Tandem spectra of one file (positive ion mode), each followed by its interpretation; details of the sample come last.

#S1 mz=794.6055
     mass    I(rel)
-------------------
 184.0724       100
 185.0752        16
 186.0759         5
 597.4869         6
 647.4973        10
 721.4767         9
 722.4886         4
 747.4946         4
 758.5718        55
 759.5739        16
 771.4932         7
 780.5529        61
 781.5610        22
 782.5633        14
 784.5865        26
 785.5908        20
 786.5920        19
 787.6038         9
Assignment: ether phosphatidylcholine; PC O-38:5; C46H84NO7P; [M+H]+. It comes off at 6.2 min.

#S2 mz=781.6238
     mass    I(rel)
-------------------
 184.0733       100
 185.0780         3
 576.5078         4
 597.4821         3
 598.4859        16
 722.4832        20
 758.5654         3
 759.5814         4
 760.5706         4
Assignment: [M+H]+ of SM 40:4;O2, C45H85N2O6P. It comes off at 6.3 min.

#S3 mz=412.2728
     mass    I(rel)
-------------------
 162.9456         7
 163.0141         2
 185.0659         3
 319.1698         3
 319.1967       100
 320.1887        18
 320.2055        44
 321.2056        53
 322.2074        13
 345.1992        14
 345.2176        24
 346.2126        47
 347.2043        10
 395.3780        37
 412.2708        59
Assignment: Unassigned. It comes off at 6.3 min.

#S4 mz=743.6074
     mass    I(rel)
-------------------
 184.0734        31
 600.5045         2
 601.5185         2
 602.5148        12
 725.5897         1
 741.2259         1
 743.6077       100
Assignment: Peaks explained: 725.5897 C42H82N2O5P+, 184.0734 C5H15NO4P+. Lipid: SM 37:2;O2 (C42H83N2O6P, [M+H]+). Only the total of carbons and double bonds is known. It comes off at 6.3 min.

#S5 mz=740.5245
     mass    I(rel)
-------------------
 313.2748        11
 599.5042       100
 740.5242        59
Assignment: Composition C41H75NO8P+; not identified further. Class: Glycerophospholipids. It comes off at 6.3 min.

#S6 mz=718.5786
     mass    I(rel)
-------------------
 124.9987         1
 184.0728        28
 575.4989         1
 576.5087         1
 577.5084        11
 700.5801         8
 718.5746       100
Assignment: Peaks explained: 576.5087 C33H71NO4P+, 184.0728 C5H15NO4P+. ether phosphatidylcholine; PC O-32:1; C40H80NO7P; [M+H]+. It comes off at 6.4 min.

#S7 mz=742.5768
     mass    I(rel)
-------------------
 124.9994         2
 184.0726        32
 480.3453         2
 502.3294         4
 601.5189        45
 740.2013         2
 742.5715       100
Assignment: Lipid: PC O-34:3 (C42H80NO7P, [M+H]+). It comes off at 6.4 min.

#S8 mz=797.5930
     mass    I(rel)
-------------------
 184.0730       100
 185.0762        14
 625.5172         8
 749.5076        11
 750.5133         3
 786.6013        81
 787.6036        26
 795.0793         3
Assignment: Unknown. It comes off at 6.8 min.

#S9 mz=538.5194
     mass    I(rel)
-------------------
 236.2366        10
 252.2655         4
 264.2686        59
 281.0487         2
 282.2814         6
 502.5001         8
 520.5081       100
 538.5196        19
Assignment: Assigned ions: 520.5081 C34H66NO2+, 264.2686 C18H34N+. C34H68NO3+; most likely C34H67NO3 as [M+H]+. No structure assigned. It comes off at 6.8 min.

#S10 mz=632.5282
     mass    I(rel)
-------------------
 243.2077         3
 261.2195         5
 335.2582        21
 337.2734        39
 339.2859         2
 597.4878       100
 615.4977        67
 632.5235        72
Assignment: Main product ions: 615.4977 C39H67O5+, 597.4878 C39H65O4+, 337.2734 C21H37O3+, 335.2582 C21H35O3+. [M+NH4]+ of DG 18:2_18:3, C39H66O5 (rule-based lipid annotation). Chain lengths come from the fragments; sn-positions and double-bond positions are open. It comes off at 6.9 min.

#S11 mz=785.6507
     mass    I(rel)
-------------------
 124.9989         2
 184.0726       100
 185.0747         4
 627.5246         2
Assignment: Lipid: SM 40:2;O2 (C45H89N2O6P, [M+H]+). It comes off at 6.9 min.

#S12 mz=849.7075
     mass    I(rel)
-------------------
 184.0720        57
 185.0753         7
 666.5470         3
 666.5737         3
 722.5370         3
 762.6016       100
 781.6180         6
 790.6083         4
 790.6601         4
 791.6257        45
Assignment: Composition C47H98N2O8P+; not identified further. It comes off at 7.1 min.

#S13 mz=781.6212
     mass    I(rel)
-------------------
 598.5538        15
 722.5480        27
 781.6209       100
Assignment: C43H87N2NaO6P+; most likely C43H87N2O6P as [M+Na]+. No structure assigned. It comes off at 7.1 min.

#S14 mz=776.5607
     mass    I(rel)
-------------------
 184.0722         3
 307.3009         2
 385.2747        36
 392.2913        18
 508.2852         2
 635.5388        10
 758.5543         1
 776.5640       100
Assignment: Main product ions: 385.2747 C25H37O3+, 184.0722 C5H15NO4P+. The ion is best explained as C45H79NO7P+. It comes off at 7.1 min.

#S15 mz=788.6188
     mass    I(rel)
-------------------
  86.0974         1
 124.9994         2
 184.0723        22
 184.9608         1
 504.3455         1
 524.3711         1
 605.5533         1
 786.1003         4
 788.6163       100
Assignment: [M+H]+ of PC 36:1, C44H86NO8P (rule-based lipid annotation). It comes off at 7.1 min.

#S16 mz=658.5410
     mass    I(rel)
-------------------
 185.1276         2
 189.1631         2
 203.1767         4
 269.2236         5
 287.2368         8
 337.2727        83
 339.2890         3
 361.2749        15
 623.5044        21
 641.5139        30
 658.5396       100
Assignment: Lipid: DG 18:2_20:4 (C41H68O5, [M+NH4]+). It comes off at 7.2 min.

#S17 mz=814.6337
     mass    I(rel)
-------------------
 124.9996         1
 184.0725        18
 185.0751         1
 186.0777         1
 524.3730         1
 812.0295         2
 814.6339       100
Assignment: Fragment formulas: 184.0725 C5H15NO4P+, 124.9996 C2H6O4P+. PC 38:2, C46H88NO8P, [M+H]+; phosphatidylcholine by its class-specific fragments. Only the total of carbons and double bonds is known. It comes off at 7.3 min.

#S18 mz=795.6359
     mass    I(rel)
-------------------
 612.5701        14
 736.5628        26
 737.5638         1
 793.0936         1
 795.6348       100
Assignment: C44H89N2NaO6P+; most likely C44H89N2O6P as [M+Na]+. No structure assigned. Class: Sphingolipids. It comes off at 7.4 min.

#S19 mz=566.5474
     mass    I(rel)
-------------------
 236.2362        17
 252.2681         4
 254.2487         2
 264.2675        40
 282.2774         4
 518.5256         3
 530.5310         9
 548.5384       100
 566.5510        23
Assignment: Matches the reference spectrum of Cer 36:1;O2: C36H71NO3, ion [M+H]+. Only the total of carbons and double bonds is known. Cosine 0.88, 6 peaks. It comes off at 7.4 min.

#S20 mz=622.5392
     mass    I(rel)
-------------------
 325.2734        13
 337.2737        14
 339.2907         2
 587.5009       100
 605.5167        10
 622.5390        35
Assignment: Best ion formula, uncertain: C38H72NO5+. It comes off at 7.4 min.

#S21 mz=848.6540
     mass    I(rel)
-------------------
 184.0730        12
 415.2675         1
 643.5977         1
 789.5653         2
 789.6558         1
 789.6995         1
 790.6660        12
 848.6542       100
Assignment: Lipid: PC O-42:6 (C50H90NO7P, [M+H]+). It comes off at 7.6 min.

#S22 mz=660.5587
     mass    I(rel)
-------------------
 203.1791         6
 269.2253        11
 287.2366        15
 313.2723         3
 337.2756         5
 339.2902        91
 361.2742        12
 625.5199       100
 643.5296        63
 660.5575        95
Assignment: Assigned ions: 625.5199 C41H69O4+, 339.2902 C21H39O3+. Head-group and chain ions give diacylglycerol: DG 18:1_20:4, C41H70O5, [M+NH4]+. It comes off at 7.6 min.

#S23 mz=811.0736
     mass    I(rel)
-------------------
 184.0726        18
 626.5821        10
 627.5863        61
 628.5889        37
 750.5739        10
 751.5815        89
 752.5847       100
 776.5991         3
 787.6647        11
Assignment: No annotation. It comes off at 7.7 min.

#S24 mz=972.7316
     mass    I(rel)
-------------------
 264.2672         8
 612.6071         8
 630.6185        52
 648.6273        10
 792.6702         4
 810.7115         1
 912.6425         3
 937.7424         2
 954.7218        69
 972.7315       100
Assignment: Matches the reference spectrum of Hex2Cer 18:1;O2/24:1: C54H101NO13, ion [M+H]+. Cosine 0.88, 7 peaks. It comes off at 7.7 min.

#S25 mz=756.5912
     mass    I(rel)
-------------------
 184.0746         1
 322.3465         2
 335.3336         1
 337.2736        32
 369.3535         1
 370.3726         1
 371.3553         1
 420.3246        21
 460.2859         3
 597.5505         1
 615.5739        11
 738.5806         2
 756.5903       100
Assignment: C43H83NO7P+; most likely C43H82NO7P as [M+H]+. No structure assigned. It comes off at 7.8 min.

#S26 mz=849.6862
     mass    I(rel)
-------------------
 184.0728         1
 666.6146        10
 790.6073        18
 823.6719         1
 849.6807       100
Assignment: [M+Na]+ of SM 43:2;O2, C48H95N2O6P. It comes off at 7.8 min.

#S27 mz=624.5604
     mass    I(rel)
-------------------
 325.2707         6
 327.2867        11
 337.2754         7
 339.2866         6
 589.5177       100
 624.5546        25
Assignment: C38H74NO5+; most likely C38H70O5 as [M+NH4]+. No structure assigned. It comes off at 7.9 min.

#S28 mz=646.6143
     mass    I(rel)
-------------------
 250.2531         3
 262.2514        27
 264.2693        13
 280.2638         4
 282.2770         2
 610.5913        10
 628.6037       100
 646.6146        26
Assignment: C42H80NO3+; most likely C42H79NO3 as [M+H]+. No structure assigned. It comes off at 8.1 min.

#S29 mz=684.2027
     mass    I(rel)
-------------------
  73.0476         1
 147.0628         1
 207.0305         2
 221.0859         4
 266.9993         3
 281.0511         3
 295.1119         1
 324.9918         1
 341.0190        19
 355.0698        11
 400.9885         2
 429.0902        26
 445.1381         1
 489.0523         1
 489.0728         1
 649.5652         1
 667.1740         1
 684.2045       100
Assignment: No annotation. It comes off at 8.1 min.

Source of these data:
Run type: pooled QC
Method: QTOF positive mode
Title: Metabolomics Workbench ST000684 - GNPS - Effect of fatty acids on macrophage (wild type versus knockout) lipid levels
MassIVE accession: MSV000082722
